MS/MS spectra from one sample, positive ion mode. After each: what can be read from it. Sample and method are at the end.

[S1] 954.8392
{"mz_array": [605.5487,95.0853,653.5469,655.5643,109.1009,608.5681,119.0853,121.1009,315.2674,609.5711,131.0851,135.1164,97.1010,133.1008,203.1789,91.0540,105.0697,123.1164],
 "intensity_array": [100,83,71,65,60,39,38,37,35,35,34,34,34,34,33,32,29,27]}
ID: Lipid: TG 58:5 (C61H108O6, [M+NH4]+). Elutes at 71.9 min.
Peaks:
655.5643 = C43H75O4+
653.5469 = C43H73O4+
605.5487 = C39H73O4+
315.2674 = C22H35O+
203.1789 = C15H23+
135.1164 = C10H15+
133.1008 = C10H13+
131.0851 = C10H11+
123.1164 = C9H15+
121.1009 = C9H13+
119.0853 = C9H11+
109.1009 = C8H13+
105.0697 = C8H9+
97.1010 = C7H13+
95.0853 = C7H11+
91.0540 = C7H7+

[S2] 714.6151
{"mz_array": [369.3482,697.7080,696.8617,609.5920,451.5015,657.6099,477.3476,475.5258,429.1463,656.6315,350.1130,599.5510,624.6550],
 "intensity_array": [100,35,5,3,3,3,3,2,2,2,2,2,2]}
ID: CE 22:6, C49H76O2, [M+NH4]+; cholesteryl ester by its class-specific fragments. Elutes at 72.1 min.

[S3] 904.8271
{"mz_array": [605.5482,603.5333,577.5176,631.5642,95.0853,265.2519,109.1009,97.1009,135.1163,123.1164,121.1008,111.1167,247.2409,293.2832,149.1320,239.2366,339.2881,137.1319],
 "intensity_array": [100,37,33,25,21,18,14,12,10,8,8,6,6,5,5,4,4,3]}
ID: [M+NH4]+ of TG 54:2, C57H106O6 (rule-based lipid annotation). Elutes at 72.1 min.
Peaks:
631.5642 = C41H75O4+
605.5482 = C39H73O4+
603.5333 = C39H71O4+
577.5176 = C37H69O4+
293.2832 = C20H37O+
265.2519 = C18H33O+
247.2409 = C18H31+
239.2366 = C16H31O+
149.1320 = C11H17+
135.1163 = C10H15+
123.1164 = C9H15+
121.1008 = C9H13+
111.1167 = C8H15+
109.1009 = C8H13+
97.1009 = C7H13+
95.0853 = C7H11+

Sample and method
Species: Mus musculus
Acquired on: LTQ Orbitrap Velos
Material: brain cortex
Extract: MPLEx chloroform/methanol, lipid phase
Treatment: mock (PBS)
Time: 4 days
Strain: C57BL/6J
Method: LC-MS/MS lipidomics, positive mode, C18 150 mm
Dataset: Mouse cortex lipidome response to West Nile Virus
